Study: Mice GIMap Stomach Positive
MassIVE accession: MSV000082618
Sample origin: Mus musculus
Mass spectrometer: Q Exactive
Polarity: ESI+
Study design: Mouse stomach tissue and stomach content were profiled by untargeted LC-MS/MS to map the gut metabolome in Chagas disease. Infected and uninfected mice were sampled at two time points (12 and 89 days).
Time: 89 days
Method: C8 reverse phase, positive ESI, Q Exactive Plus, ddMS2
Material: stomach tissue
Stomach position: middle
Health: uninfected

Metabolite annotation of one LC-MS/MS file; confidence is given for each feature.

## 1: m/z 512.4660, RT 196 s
57.0700 = 47 (C4H9+)
60.0809 = 154 (C3H10N+)
85.0282 = 999 (C4H5O2+)
86.0962 = 116 (C5H12N+)
98.9839 = 47
104.1067 = 307 (C5H14NO+)
124.9994 = 68
184.0729 = 154
512.4650 = 497 (C31H62NO4+ (precursor))
Call: Lipid: CAR 24:0 (C31H61NO4, [M+H]+).

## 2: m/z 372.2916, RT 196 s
55.0544 = 133 (C4H7+)
57.0700 = 78 (C4H9+)
58.9951 = 123 (C2H3S+)
67.0542 = 95 (C5H7+)
69.0698 = 139 (C5H9+)
76.0214 = 87 (C2H6NS+)
81.0697 = 130 (C6H9+)
83.0853 = 112 (C6H11+)
87.0260 = 136 (C4H7S+)
95.0852 = 118 (C7H11+)
97.1009 = 80 (C7H13+)
101.0417 = 59 (C5H9S+)
109.1009 = 57 (C8H13+)
116.0524 = 42 (C5H10NS+)
268.2990 = 165 (C18H38N+)
326.2866 = 83 (C20H40NS+)
355.2653 = 70 (C21H39O2S+)
372.2917 = 999 (C21H42NO2S+ (precursor))
Call: Ion C21H42NO2S+, likely [M+H]+ of C21H41NO2S; structure open. Confidence 0.91.
Ranked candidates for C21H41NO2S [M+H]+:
CCCCCCCCCCCCCCCCCC1NC(C(=O)O)CS1 (in silico) (20%)
none of these (80%)

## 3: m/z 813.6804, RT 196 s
60.0808 = 64 (C3H10N+)
86.0960 = 332 (C5H12N+)
98.9837 = 45 (H4O4P+)
124.9993 = 252 (C2H6O4P+)
184.0725 = 999 (C5H15NO4P+)
Call: [M+H]+ of SM 42:2;O2, C47H93N2O6P (rule-based lipid annotation).

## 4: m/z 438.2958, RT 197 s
55.0544 = 98
56.0497 = 75
57.0700 = 54
58.0653 = 49
67.0542 = 44
69.0698 = 98
70.0651 = 45
83.0853 = 60 (C6H11+)
84.0806 = 283 (C5H10N+)
98.9840 = 70 (H4O4P+)
155.0101 = 79 (C3H8O5P+)
266.2836 = 999 (C18H36N+)
284.2941 = 499 (C18H38NO+)
364.2602 = 53 (C18H39NO4P+)
420.2862 = 368 (C21H43NO5P+)
438.2966 = 699 (C21H45NO6P+ (precursor))
Call: [M+H]+ of C21H44NO6P. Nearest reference: LPE O-16:1; the fit is partial. Double-bond position and branching are not determined.

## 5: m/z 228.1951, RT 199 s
55.0544 = 343 (C4H7+)
67.0542 = 518 (C5H7+)
69.0698 = 214 (C5H9+)
81.0697 = 539 (C6H9+)
83.0853 = 336 (C6H11+)
93.0697 = 123 (C7H9+)
95.0853 = 999 (C7H11+)
97.1010 = 224 (C7H13+)
109.1009 = 464 (C8H13+)
116.9515 = 132
118.9670 = 149
119.0852 = 121 (C9H11+)
133.1010 = 138 (C10H13+)
163.9642 = 121
175.1477 = 466 (C13H19+)
193.1583 = 302 (C13H21O+)
211.1689 = 110 (C13H23O2+)
228.1960 = 177 (C13H26NO2+ (precursor))
Call: Composition C13H26NO2+; not identified further. Confidence 1.00.

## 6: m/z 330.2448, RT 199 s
55.0544 = 155 (C4H7+)
57.0701 = 69 (C4H9+)
58.9951 = 152 (C2H3S+)
60.0445 = 131 (C2H6NO+)
67.0542 = 122 (C5H7+)
69.0698 = 174 (C5H9+)
76.0214 = 76 (C2H6NS+)
81.0697 = 154 (C6H9+)
83.0853 = 114 (C6H11+)
87.0261 = 146 (C4H7S+)
95.0853 = 156 (C7H11+)
97.1010 = 64 (C7H13+)
109.1009 = 76 (C8H13+)
226.2524 = 179 (C15H32N+)
284.2400 = 84 (C17H34NS+)
312.3253 = 110
313.2187 = 124 (C18H33O2S+)
330.2452 = 999 (C18H36NO2S+ (precursor))
Call: Ion C18H36NO2S+, likely [M+H]+ of C18H35NO2S; structure open. Confidence 0.96.
Ranked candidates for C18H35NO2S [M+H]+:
CCCCCCCCCCCCCCC1NC(C(=O)O)CS1 (in silico) (21%)
none of these (79%)

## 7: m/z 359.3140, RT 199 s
55.0544 = 267 (C4H7+)
57.0701 = 999 (C4H9+)
67.0542 = 474 (C5H7+)
69.0698 = 291 (C5H9+)
71.0854 = 627 (C5H11+)
79.0541 = 131 (C6H7+)
81.0697 = 523 (C6H9+)
83.0854 = 249 (C6H11+)
85.1010 = 325 (C6H13+)
91.0538 = 88 (C7H7+)
93.0698 = 171 (C7H9+)
95.0853 = 719 (C7H11+)
97.1010 = 278 (C7H13+)
109.1011 = 299 (C8H13+)
111.1166 = 101 (C8H15+)
123.1165 = 188 (C9H15+)
267.2677 = 173 (C18H35O+)
341.3041 = 856 (C21H41O3+)
Call: Ion C21H43O4+, likely [M+H]+ of C21H42O4; structure open. Confidence 0.98.

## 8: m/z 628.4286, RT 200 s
59.0493 = 72 (C3H7O+)
60.0809 = 57 (C3H10N+)
71.0728 = 41
86.0962 = 211 (C5H12N+)
104.1067 = 999 (C5H14NO+)
146.9814 = 122 (C2H5NaO4P+)
569.3560 = 203 (C29H55NaO7P+)
628.4293 = 128 (C32H64NNaO7P+ (precursor))
Call: [M+Na]+ of LPC 24:1, C32H64NO7P. Confidence 0.93.

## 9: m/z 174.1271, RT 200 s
84.0442 = 28
86.0962 = 112 (C5H12N+)
87.0996 = 34
106.0651 = 25 (C7H8N+)
115.0751 = 26
118.0648 = 124 (C8H8N+)
128.0704 = 44
128.1068 = 45
131.0723 = 28 (C9H9N+•)
132.0804 = 262 (C9H10N+)
144.0802 = 60 (C10H10N+)
145.0882 = 56 (C10H11N+•)
146.0596 = 125
146.0959 = 146 (C10H12N+)
156.0652 = 34
158.0961 = 55 (C11H12N+)
159.1037 = 86 (C11H13N+•)
174.1270 = 999 (C12H16N+ (precursor))
Call: Composition C12H16N+; not identified further. Confidence 1.00.
Ranked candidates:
2,2,4-Trimethyl-1,2-dihydroquinoline, CC1=CC(C)(C)Nc2ccccc21 as [M+H]+ (15%)
2-(1,2,3,4-tetrahydroquinolin-2-yl)propan-2-ol, CC(C)(O)C1CCc2ccccc2N1 as [M+H-H2O]+ (4%)
none of these (81%)

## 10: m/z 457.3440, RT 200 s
55.0544 = 102 (C4H7+)
57.0700 = 92 (C4H9+)
67.0541 = 58 (C5H7+)
69.0698 = 113 (C5H9+)
81.0696 = 68 (C6H9+)
83.0853 = 78 (C6H11+)
86.0962 = 440 (C5H12N+)
87.0260 = 81 (C4H7S+)
95.0853 = 60 (C7H11+)
99.0260 = 97 (C5H7S+)
116.0525 = 215 (C5H10NS+)
140.1066 = 71 (C8H14NO+)
172.0786 = 126 (C8H14NOS+)
240.2678 = 126 (C16H34N+)
298.2552 = 444 (C18H36NS+)
354.3358 = 86 (C22H44NO2+)
440.3177 = 109 (C25H46NO3S+)
457.3444 = 999 (C25H49N2O3S+ (precursor))
Call: Ion C25H49N2O3S+, likely [M+H]+ of C25H48N2O3S; structure open. Confidence 0.91.

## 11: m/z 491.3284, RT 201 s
55.0544 = 126 (C4H7+)
57.0700 = 97 (C4H9+)
67.0542 = 90 (C5H7+)
69.0698 = 123 (C5H9+)
81.0697 = 113 (C6H9+)
83.0853 = 85 (C6H11+)
87.0260 = 99 (C4H7S+)
95.0852 = 95 (C7H11+)
99.0260 = 117 (C5H7S+)
116.0525 = 251 (C5H10NS+)
120.0804 = 825 (C8H10N+)
166.0857 = 152 (C9H12NO2+)
206.0627 = 124 (C11H12NOS+)
240.2678 = 156 (C16H34N+)
298.2553 = 501 (C18H36NS+)
388.3198 = 117 (C25H42NO2+)
474.3023 = 141 (C28H44NO3S+)
491.3286 = 999 (C28H47N2O3S+ (precursor))
Call: Ion C28H47N2O3S+, likely [M+H]+ of C28H46N2O3S; structure open. Confidence 0.92.
Ranked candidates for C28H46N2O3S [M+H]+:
CCCCCCCCCCCCCCCC1NC(C(=O)NC(Cc2ccccc2)C(=O)O)CS1 (in silico) (17%)
none of these (83%)

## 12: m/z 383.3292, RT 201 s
55.0544 = 232 (C4H7+)
57.0700 = 188 (C4H9+)
69.0698 = 281 (C5H9+)
81.0697 = 407 (C6H9+)
83.0853 = 246 (C6H11+)
95.0853 = 266 (C7H11+)
157.1008 = 337 (C12H13+)
159.1164 = 229 (C12H15+)
169.1008 = 189 (C13H13+)
183.1163 = 226 (C14H15+)
185.1320 = 174 (C14H17+)
197.1319 = 258 (C15H17+)
199.1477 = 204 (C15H19+)
211.1476 = 296 (C16H19+)
213.1631 = 177 (C16H21+)
225.1632 = 185 (C17H21+)
365.3191 = 796 (C27H41+)
383.3280 = 999 (C27H43O+ (precursor))
Call: Composition C27H43O+; not identified further. Class: Steroids and steroid derivatives. Confidence 1.00.

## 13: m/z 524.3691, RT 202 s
60.0809 = 146 (C3H10N+)
71.0728 = 54
86.0962 = 457 (C5H12N+)
104.1067 = 999 (C5H14NO+)
124.9995 = 247 (C2H6O4P+)
184.0728 = 948 (C5H15NO4P+)
506.3589 = 75 (C26H53NO6P+)
524.3696 = 367 (C26H55NO7P+ (precursor))
Call: lysophosphatidylcholine; LPC 18:0; C26H54NO7P; [M+H]+.

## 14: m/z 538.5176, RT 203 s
55.0544 = 115 (C4H7+)
57.0700 = 203 (C4H9+)
60.0445 = 999 (C2H6NO+)
67.0542 = 193 (C5H7+)
69.0698 = 120 (C5H9+)
81.0697 = 199 (C6H9+)
82.0649 = 288 (C5H8N+)
86.0962 = 306
95.0853 = 182 (C7H11+)
104.1067 = 767
124.9995 = 160
184.0729 = 389
264.2679 = 871 (C18H34N+)
280.2628 = 239 (C18H34NO+)
284.2941 = 208 (C18H38NO+)
298.2732 = 403 (C18H36NO2+)
397.3663 = 395 (C25H49O3+)
538.5166 = 474 (C34H68NO3+ (precursor))
Call: [M+H]+ of Cer 18:1;O2/16:0, C34H67NO3 (rule-based lipid annotation).

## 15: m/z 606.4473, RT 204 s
60.0809 = 179 (C3H10N+)
71.0728 = 69
86.0962 = 529 (C5H12N+)
98.9839 = 43 (H4O4P+)
104.1067 = 999 (C5H14NO+)
124.9995 = 317 (C2H6O4P+)
184.0729 = 923 (C5H15NO4P+)
588.4370 = 55 (C32H63NO6P+)
606.4478 = 230 (C32H65NO7P+ (precursor))
Call: Lipid: LPC 24:1 (C32H64NO7P, [M+H]+). The chain is known only by its carbons and double bonds.

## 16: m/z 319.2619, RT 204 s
55.0544 = 115 (C4H7+)
67.0541 = 345 (C5H7+)
69.0698 = 140 (C5H9+)
79.0540 = 277 (C6H7+)
81.0696 = 379 (C6H9+)
91.0539 = 243 (C7H7+)
93.0696 = 464 (C7H9+)
95.0852 = 300 (C7H11+)
105.0695 = 235 (C8H9+)
107.0851 = 243 (C8H11+)
119.0851 = 263 (C9H11+)
121.1007 = 386 (C9H13+)
133.1008 = 219 (C10H13+)
135.1163 = 156 (C10H15+)
147.1163 = 162 (C11H15+)
269.2256 = 141 (C20H29+)
287.2360 = 217 (C20H31O+)
319.2620 = 999 (C21H35O2+ (precursor))
Call: Composition C21H35O2+; not identified further. Confidence 1.00.

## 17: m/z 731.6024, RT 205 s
60.0809 = 58 (C3H10N+)
86.0962 = 300 (C5H12N+)
124.9995 = 229 (C2H6O4P+)
184.0729 = 999 (C5H15NO4P+)
Call: sphingomyelin; SM 36:1;O2; C41H83N2O6P; [M+H]+.

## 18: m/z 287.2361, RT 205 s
57.0700 = 93 (C4H9+)
81.0697 = 71 (C6H9+)
91.0540 = 162 (C7H7+)
95.0853 = 67 (C7H11+)
105.0696 = 537 (C8H9+)
113.0593 = 224
117.0695 = 158 (C9H9+)
119.0852 = 104 (C9H11+)
129.0695 = 121 (C10H9+)
131.0852 = 279 (C10H11+)
133.1009 = 93 (C10H13+)
143.0852 = 82 (C11H11+)
145.1008 = 116 (C11H13+)
157.1008 = 126 (C12H13+)
171.1163 = 173 (C13H15+)
185.1320 = 82 (C14H17+)
269.2257 = 368 (C20H29+)
287.2361 = 999 (C20H31O+ (precursor))
Call: Composition C20H31O+; not identified further. Confidence 1.00.

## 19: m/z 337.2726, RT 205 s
55.0544 = 348 (C4H7+)
67.0542 = 906 (C5H7+)
69.0698 = 427 (C5H9+)
79.0540 = 452 (C6H7+)
81.0697 = 999 (C6H9+)
91.0539 = 408 (C7H7+)
93.0696 = 655 (C7H9+)
95.0852 = 779 (C7H11+)
105.0696 = 379 (C8H9+)
107.0852 = 421 (C8H11+)
109.1009 = 250 (C8H13+)
119.0852 = 325 (C9H11+)
121.1008 = 396 (C9H13+)
133.1008 = 295 (C10H13+)
147.1164 = 247 (C11H15+)
287.2360 = 402 (C20H31O+)
319.2624 = 484 (C21H35O2+)
337.2726 = 689 (C21H37O3+ (precursor))
Call: Composition C21H37O3+; not identified further. Confidence 1.00.

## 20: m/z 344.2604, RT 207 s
55.0544 = 134 (C4H7+)
57.0700 = 60 (C4H9+)
58.9951 = 133 (C2H3S+)
67.0542 = 94 (C5H7+)
69.0698 = 145 (C5H9+)
76.0214 = 91 (C2H6NS+)
81.0697 = 107 (C6H9+)
83.0853 = 118 (C6H11+)
86.9897 = 43 (C3H3OS+)
87.0260 = 145 (C4H7S+)
95.0853 = 125 (C7H11+)
97.1009 = 63 (C7H13+)
101.0417 = 55 (C5H9S+)
109.1008 = 61 (C8H13+)
240.2679 = 165 (C16H34N+)
298.2554 = 95 (C18H36NS+)
327.2342 = 103 (C19H35O2S+)
344.2607 = 999 (C19H38NO2S+ (precursor))
Call: Ion C19H38NO2S+, likely [M+H]+ of C19H37NO2S; structure open. Confidence 0.98.
Ranked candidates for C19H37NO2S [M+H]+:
CCCCCCCCCCCCCCCC1NC(C(=O)O)CS1 (in silico) (21%)
none of these (79%)

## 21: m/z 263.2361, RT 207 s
57.0700 = 131 (C4H9+)
67.0542 = 500 (C5H7+)
69.0697 = 124 (C5H9+)
79.0540 = 168 (C6H7+)
81.0697 = 613 (C6H9+)
91.0539 = 190 (C7H7+)
93.0696 = 230 (C7H9+)
95.0852 = 516 (C7H11+)
105.0696 = 162 (C8H9+)
107.0852 = 155 (C8H11+)
109.1008 = 265 (C8H13+)
119.0851 = 170 (C9H11+)
121.1008 = 167 (C9H13+)
123.1164 = 123 (C9H15+)
133.1008 = 198 (C10H13+)
147.1163 = 145 (C11H15+)
245.2257 = 480 (C18H29+)
263.2361 = 999 (C18H31O+ (precursor))
Call: Composition C18H31O+; not identified further. Confidence 1.00.

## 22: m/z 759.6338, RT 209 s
60.0809 = 68 (C3H10N+)
86.0962 = 340 (C5H12N+)
98.9839 = 42 (H4O4P+)
124.9995 = 238 (C2H6O4P+)
184.0729 = 999 (C5H15NO4P+)
Call: Level 3: SM 38:1;O2 | C43H87N2O6P | [M+H]+.

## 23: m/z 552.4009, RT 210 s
55.0545 = 107 (C4H7+)
57.0701 = 151 (C4H9+)
60.0445 = 999 (C2H6NO+)
60.0809 = 159 (C3H10N+)
67.0542 = 148 (C5H7+)
69.0698 = 119 (C5H9+)
81.0697 = 154 (C6H9+)
86.0962 = 474 (C5H12N+)
93.0696 = 95 (C7H9+)
95.0853 = 156 (C7H11+)
104.1067 = 877 (C5H14NO+)
124.9996 = 273 (C2H6O4P+)
184.0729 = 853 (C5H15NO4P+)
262.2523 = 109 (C18H32N+)
264.2680 = 206 (C18H34N+)
280.2628 = 379 (C18H34NO+)
411.3823 = 254 (C26H51O3+)
552.4026 = 276 (C28H59NO7P+ (precursor))
Call: Composition C28H59NO7P+; not identified further. Confidence 0.99.

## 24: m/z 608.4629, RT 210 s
60.0808 = 168 (C3H10N+)
71.0728 = 66
86.0961 = 529 (C5H12N+)
98.9838 = 43 (H4O4P+)
104.1066 = 905 (C5H14NO+)
124.9994 = 303 (C2H6O4P+)
184.0728 = 999 (C5H15NO4P+)
590.4520 = 43 (C32H65NO6P+)
608.4627 = 187 (C32H67NO7P+ (precursor))
Call: lysophosphatidylcholine; LPC 24:0; C32H66NO7P; [M+H]+.

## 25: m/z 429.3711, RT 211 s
55.0544 = 47 (C4H7+)
57.0700 = 77 (C4H9+)
67.0542 = 59 (C5H7+)
69.0698 = 107 (C5H9+)
71.0855 = 53 (C5H11+)
79.0540 = 45 (C6H7+)
81.0697 = 190 (C6H9+)
83.0853 = 63 (C6H11+)
85.0282 = 46 (C4H5O2+)
93.0697 = 64 (C7H9+)
95.0853 = 172 (C7H11+)
105.0696 = 47 (C8H9+)
107.0852 = 65 (C8H11+)
109.1009 = 67 (C8H13+)
159.1164 = 43 (C12H15+)
175.1114 = 56 (C12H15O+)
411.3607 = 55 (C29H47O+)
429.3705 = 999 (C29H49O2+ (precursor))
Call: Ion C29H49O2+, likely [M+H]+ of C29H48O2; structure open. Confidence 0.95.
Ranked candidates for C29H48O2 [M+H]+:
CCC(CCC(C)C1CCC2C3C(=O)C=C4CC(O)CCC4(C)C3CCC12C)C(C)C (46%)
Stigmastane-3,6-dione, CCC(CCC(C)C1CCC2C3CC(=O)C4CC(=O)CCC4(C)C3CCC12C)C(C)C (8%)
CCC(CCC(C)C1CCC2C3C(C=O)=C4CC(O)CCC4(C)C3CCC12C)C(C)C (4%)
CCC(CCC(C)C1CCC2C3C(=O)C(=O)C4CCCCC4(C)C3CCC12C)C(C)C (3%)
none of these (39%)

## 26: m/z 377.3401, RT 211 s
53.0025 = 18 (C3HO+)
57.0700 = 374 (C4H9+)
71.0854 = 191 (C5H11+)
85.1010 = 99 (C6H13+)
111.0438 = 158 (C6H7O2+)
377.3403 = 999 (C25H45O2+ (precursor))
Call: Composition C25H45O2+; not identified further. Class: Phenols. Confidence 1.00.

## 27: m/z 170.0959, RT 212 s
65.0386 = 13 (C5H5+)
92.0492 = 177 (C6H6N+)
93.0570 = 242 (C6H7N+•)
123.0674 = 10
124.0755 = 14
124.0866 = 11
126.0545 = 17
134.0598 = 10
152.0705 = 52
153.0695 = 14 (C12H9+)
170.0958 = 999 (C12H12N+ (precursor))
Call: Composition C12H12N+; not identified further. Class: Benzene and substituted derivatives. Confidence 1.00.

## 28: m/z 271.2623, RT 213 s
55.0544 = 172 (C4H7+)
57.0700 = 432 (C4H9+)
67.0541 = 104 (C5H7+)
69.0698 = 261 (C5H9+)
71.0854 = 183 (C5H11+)
81.0697 = 140 (C6H9+)
83.0854 = 146 (C6H11+)
85.1009 = 67 (C6H13+)
91.0540 = 65
93.0698 = 62 (C7H9+)
95.0853 = 151 (C7H11+)
97.1010 = 109 (C7H13+)
103.0751 = 178 (C5H11O2+)
107.0853 = 70 (C8H11+)
109.1011 = 79 (C8H13+)
117.0908 = 105 (C6H13O2+)
121.1008 = 66 (C9H13+)
271.2633 = 999 (C17H35O2+ (precursor))
Call: Ion C17H35O2+, likely [M+H]+ of C17H34O2; structure open. Confidence 0.96.
Ranked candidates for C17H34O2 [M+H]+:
Methyl hexadecanoate, CCCCCCCCCCCCCCCC(=O)OC (19%)
none of these (81%)

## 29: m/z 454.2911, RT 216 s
57.0701 = 205 (C4H9+)
62.0602 = 246 (C2H8NO+)
69.0697 = 49 (C5H9+)
71.0855 = 135 (C5H11+)
81.0697 = 51 (C6H9+)
85.0282 = 55 (C4H5O2+)
85.1010 = 76 (C6H13+)
86.0963 = 89
95.0853 = 77 (C7H11+)
98.9840 = 57 (H4O4P+)
104.1068 = 290
124.9995 = 52
155.0103 = 55 (C3H8O5P+)
184.0731 = 47
282.2787 = 114 (C18H36NO+)
313.2730 = 999 (C19H37O3+)
393.2390 = 83 (C19H38O6P+)
436.2799 = 46 (C21H43NO6P+)
Call: lysophosphatidylethanolamine; LPE 16:0; C21H44NO7P; [M+H]+.
